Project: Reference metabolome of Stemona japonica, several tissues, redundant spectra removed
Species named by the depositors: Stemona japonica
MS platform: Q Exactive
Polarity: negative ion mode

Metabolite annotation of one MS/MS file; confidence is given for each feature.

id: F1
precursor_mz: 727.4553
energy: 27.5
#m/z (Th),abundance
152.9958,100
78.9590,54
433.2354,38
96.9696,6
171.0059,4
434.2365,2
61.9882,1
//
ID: Unassigned.

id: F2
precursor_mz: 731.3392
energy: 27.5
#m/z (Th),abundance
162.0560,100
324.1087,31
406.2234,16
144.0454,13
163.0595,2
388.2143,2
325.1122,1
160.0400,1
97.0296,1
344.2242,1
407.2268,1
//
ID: Unassigned.

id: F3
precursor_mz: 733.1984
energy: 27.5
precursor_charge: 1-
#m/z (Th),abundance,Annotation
191.0561,100,C7H11O6-
367.0819,91,C20H15O7-
341.1027,51,C19H17O6-
541.1350,46,C27H25O12- (loss of C7H12O6)
267.0661,33,C16H11O4-
308.0690,20,C18H12O5-•
282.0894,19,C17H14O4-•
85.0295,17,C4H5O2-
733.1982,17,C34H37O18- (precursor)
515.1552,16,C26H27O11-
307.0609,13,C18H11O5-
173.0455,13,C7H9O5-
93.0346,12,C6H5O-
559.1446,10,C27H27O13- (loss of C7H10O5)
352.0590,9,
111.0452,7,C6H7O2-
265.0502,7,C16H9O4-
280.0739,7,
//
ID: Best ion formula, uncertain: C34H37O18-. (p = 0.74)

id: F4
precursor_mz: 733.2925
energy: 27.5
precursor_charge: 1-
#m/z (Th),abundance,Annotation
59.0138,100,C2H3O2-
543.2811,35,C27H43O11- (loss of C6H6O7)
113.0245,31,C5H5O3-
71.0138,30,C3H3O2-
89.0244,15,C3H5O3-
101.0244,14,C4H5O3-
525.2697,14,C27H41O10-
73.0294,13,C3H5O2-
85.0294,10,C4H5O2-
161.0452,8,C6H9O5-
603.3021,7,C29H47O13- (loss of C4H2O5)
585.2922,6,C29H45O12- (loss of C4H4O6)
561.2923,6,C27H45O12- (loss of C6H4O6)
119.0352,5,C4H7O4-
143.0352,4,
83.0139,4,
95.0136,3,
179.0557,3,
//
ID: Best ion formula, uncertain: C33H49O18-. (p = 0.77)

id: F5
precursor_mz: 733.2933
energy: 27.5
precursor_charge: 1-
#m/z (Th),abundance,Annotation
59.0138,100,C2H3O2-
543.2811,33,C27H43O11- (loss of C6H6O7)
71.0138,32,C3H3O2-
113.0245,28,C5H5O3-
89.0245,18,C3H5O3-
101.0244,18,C4H5O3-
73.0294,16,C3H5O2-
85.0295,12,C4H5O2-
525.2694,11,C27H41O10-
561.2920,8,C27H45O12- (loss of C6H4O6)
603.3007,8,C29H47O13- (loss of C4H2O5)
585.2910,7,C29H45O12- (loss of C4H4O6)
161.0457,7,C6H9O5-
119.0349,6,C4H7O4-
83.0139,4,C4H3O2-
143.0347,4,
179.0561,4,
544.2844,4,
//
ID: Best ion formula, uncertain: C33H49O18-. (p = 0.77)

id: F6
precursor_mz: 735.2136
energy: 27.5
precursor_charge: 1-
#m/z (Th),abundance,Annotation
193.0505,100,C10H9O4-
134.0374,73,C8H6O2-•
367.1031,49,C17H19O9-
149.0607,8,C9H9O2-
117.0346,6,C8H5O-
173.0452,4,C7H9O5-
191.0562,4,
194.0543,4,
368.1068,3,
155.0349,2,
135.0407,2,
111.0452,2,
89.0398,2,
93.0347,2,
//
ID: Ion formula C34H39O18-; adduct and structure open. (p = 1.00)

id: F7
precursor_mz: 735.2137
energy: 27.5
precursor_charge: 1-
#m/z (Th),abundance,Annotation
193.0505,100,C10H9O4-
134.0374,86,C8H6O2-•
367.1031,45,C17H19O9-
117.0346,8,C8H5O-
149.0609,8,C9H9O2-
173.0456,5,C7H9O5-
191.0560,3,
194.0538,3,
368.1065,3,
111.0453,3,
135.0406,3,
155.0350,2,
93.0346,2,
89.0398,2,
//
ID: Ion formula C34H39O18-; adduct and structure open. (p = 1.00)

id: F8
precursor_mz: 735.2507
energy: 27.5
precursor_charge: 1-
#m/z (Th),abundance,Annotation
205.0868,100,C12H13O3-
573.1975,73,C29H33O12- (loss of C6H10O5)
161.0972,62,C11H13O-
367.1029,53,C17H19O9-
106.0425,31,C7H6O-•
205.0509,29,C11H9O4-
190.0272,27,C10H6O4-•
175.0036,10,
353.0871,7,C16H17O9-
223.0612,6,C11H11O5-
247.0976,6,C14H15O4-
191.0344,6,C10H7O4-
164.0479,5,
219.1031,5,C13H15O3-
574.2003,5,
61.9884,4,
149.0245,4,
150.0325,4,
//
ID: Ion C35H43O17-, likely [M-H]- of C35H44O17; structure open. (p = 0.99)

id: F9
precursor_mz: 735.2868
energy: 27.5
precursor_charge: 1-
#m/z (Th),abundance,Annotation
205.0868,100,C12H13O3-
161.0971,38,C11H13O-
106.0424,20,C7H6O-•
365.1450,6,C15H25O10-
206.0901,5,
115.0764,4,C6H11O2-
150.0321,2,
367.1403,1,
59.0138,1,
113.0243,1,
162.1004,1,
138.0322,1,
//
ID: Best ion formula, uncertain: C36H47O16-. (p = 0.81)

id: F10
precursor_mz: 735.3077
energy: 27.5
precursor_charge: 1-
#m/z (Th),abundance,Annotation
113.0245,100,C5H5O3-
59.0138,96,C2H3O2-
517.2651,68,C25H41O11-
71.0138,38,C3H3O2-
535.2759,37,C25H43O12-
89.0245,35,C3H5O3-
577.2863,34,C27H45O13- (loss of C6H6O5)
69.0345,22,C4H5O-
101.0244,19,C4H5O3-
119.0350,15,C4H7O4-
85.0295,10,C4H5O2-
179.0560,10,C6H11O6-
518.2674,6,
691.3176,6,C32H51O16- (loss of CO2)
161.0453,5,C6H9O5-
73.0294,5,C3H5O2-
95.0138,4,
578.2896,4,
//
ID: Formula only (level 4): ion C33H51O18-; adduct uncertain.

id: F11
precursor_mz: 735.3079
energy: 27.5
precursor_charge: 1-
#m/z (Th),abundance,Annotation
113.0245,100,C5H5O3-
59.0138,96,C2H3O2-
517.2654,71,C25H41O11-
535.2757,43,C25H43O12-
71.0138,40,C3H3O2-
577.2863,39,C27H45O13- (loss of C6H6O5)
89.0244,35,C3H5O3-
69.0345,22,C4H5O-
101.0245,20,C4H5O3-
119.0350,12,C4H7O4-
179.0562,11,C6H11O6-
85.0295,11,C4H5O2-
518.2673,8,
161.0452,7,C6H9O5-
691.3204,7,C32H51O16- (loss of CO2)
163.0398,6,C9H7O3-
73.0294,5,C3H5O2-
536.2808,5,
//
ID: The ion is best explained as C33H51O18-.

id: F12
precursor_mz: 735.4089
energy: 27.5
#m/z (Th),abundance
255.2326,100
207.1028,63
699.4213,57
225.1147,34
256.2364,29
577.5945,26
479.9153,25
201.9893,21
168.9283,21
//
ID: Unassigned.

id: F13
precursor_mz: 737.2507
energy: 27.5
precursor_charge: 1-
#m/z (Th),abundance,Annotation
139.0400,100,C7H7O3-
301.0926,43,C13H17O8-
59.0137,17,C2H3O2-
121.0294,7,C7H5O2-
93.0345,4,
235.1184,2,
101.0243,2,
71.0138,2,
277.1284,1,
113.0245,1,
140.0436,1,
85.0293,1,
//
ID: Ion C31H45O20-; neutral C31H46O20, RDBE 9; structure open.

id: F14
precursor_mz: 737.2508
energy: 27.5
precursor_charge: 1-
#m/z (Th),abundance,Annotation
371.0979,100,C16H19O10-
121.0295,52,C7H5O2-
249.0613,33,C9H13O8-
113.0245,13,C5H5O3-
59.0138,11,C2H3O2-
75.0087,11,C2H3O3-
85.0295,11,C4H5O2-
71.0138,8,C3H3O2-
99.0087,5,C4H3O3-
372.1013,4,
87.0088,4,
231.0513,4,
95.0139,3,
191.0557,2,
251.1139,2,
72.9930,2,
117.0194,2,
89.0243,2,
//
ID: Best ion formula, uncertain: C31H45O20-. (p = 0.71)

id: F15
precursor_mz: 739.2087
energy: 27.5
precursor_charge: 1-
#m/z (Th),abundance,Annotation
284.0325,100,C15H8O6-•
255.0297,85,
739.2079,68,C33H39O19- (precursor)
227.0349,44,C13H7O4-
285.0394,19,
256.0360,8,
151.0034,5,
229.0502,4,C13H9O4-
228.0386,3,
434.2172,3,
125.0239,3,
191.0560,2,
107.0138,2,
257.0453,2,C14H9O5-
135.0089,2,
497.1547,2,
239.0340,2,
211.0408,2,C13H7O3-
//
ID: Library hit: Clitorin; C33H40O19; [M-H]-; c1(=O)c(OC2OC(COC3OC(C)C(O)C(O)C3O)C(O)C(O)C2OC2OC(C)C(O)C(O)C2O)c(-c2ccc(O)cc2)oc2cc(O)cc(O)c12. Isomers are not excluded. Compound class: Phenylpropanoids and polyketides > Flavonoids.

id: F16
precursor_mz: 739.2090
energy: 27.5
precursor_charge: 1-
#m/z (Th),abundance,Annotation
173.0454,100,C7H9O5-
371.0979,78,C16H19O10-
191.0560,62,C7H11O6-
367.1031,53,C17H19O9-
93.0346,41,C6H5O-
121.0295,39,C7H5O2-
249.0612,25,C9H13O8-
134.0373,23,C8H6O2-•
193.0504,20,C10H9O4-
71.0138,11,C3H3O2-
85.0294,11,C4H5O2-
59.0138,10,C2H3O2-
113.0245,10,C5H5O3-
67.0189,8,C4H3O-
75.0087,7,C2H3O3-
111.0450,7,C6H7O2-
87.0086,5,C3H3O3-
99.0086,5,C4H3O3-
//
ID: Best ion formula, uncertain: C33H39O19-. (p = 0.76)

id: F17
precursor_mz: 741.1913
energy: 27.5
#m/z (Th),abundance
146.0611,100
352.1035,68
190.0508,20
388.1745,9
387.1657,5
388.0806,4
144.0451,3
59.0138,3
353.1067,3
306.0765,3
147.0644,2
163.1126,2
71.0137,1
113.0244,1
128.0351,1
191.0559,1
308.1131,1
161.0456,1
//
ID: Unassigned.

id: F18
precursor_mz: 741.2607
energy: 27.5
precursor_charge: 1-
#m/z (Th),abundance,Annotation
417.1552,100,C22H25O8-
181.0506,58,C9H9O4-
166.0271,38,C8H6O4-•
151.0037,9,
387.1080,9,C20H19O8-
402.1317,8,
418.1586,6,
137.0244,5,
167.0344,2,C8H7O4-
177.0192,2,
152.0478,2,
182.0538,1,
71.0139,1,C3H3O2-
359.1130,1,
109.0296,1,
161.0458,1,
205.0867,1,C12H13O3-
207.0666,1,C11H11O4-
//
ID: Putatively Eleutheroside E (C34H46O18, [M-H]-): COc1cc(C2OCC3C(c4cc(OC)c(OC5OC(CO)C(O)C(O)C5O)c(OC)c4)OCC23)cc(OC)c1OC1OC(CO)C(O)C(O)C1O A positional isomer or stereoisomer could give the same spectrum. (Lignans, neolignans and related compounds > Lignan glycosides)

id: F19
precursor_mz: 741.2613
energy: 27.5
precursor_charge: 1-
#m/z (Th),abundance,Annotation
59.0138,100,C2H3O2-
89.0244,67,C3H5O3-
179.0560,65,C6H11O6-
71.0138,54,C3H3O2-
501.1764,46,C26H29O10-
119.0351,26,C4H7O4-
101.0244,26,C4H5O3-
339.1230,24,C20H19O5-
113.0244,20,C5H5O3-
417.1548,14,C22H25O8-
489.1764,13,C25H29O10-
161.0456,12,C6H9O5-
519.1875,10,C26H31O11-
309.1126,9,C19H17O4-
203.0712,8,C12H11O3-
85.0295,8,C4H5O2-
181.0509,8,C9H9O4-
357.1343,8,C20H21O6-
//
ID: Best ion formula, uncertain: C34H45O18-. (p = 0.78)

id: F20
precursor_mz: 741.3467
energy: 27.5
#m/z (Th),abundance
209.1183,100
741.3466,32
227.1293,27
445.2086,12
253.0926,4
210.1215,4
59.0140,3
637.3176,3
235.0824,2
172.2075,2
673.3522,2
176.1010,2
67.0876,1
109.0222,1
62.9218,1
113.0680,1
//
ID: No annotation.
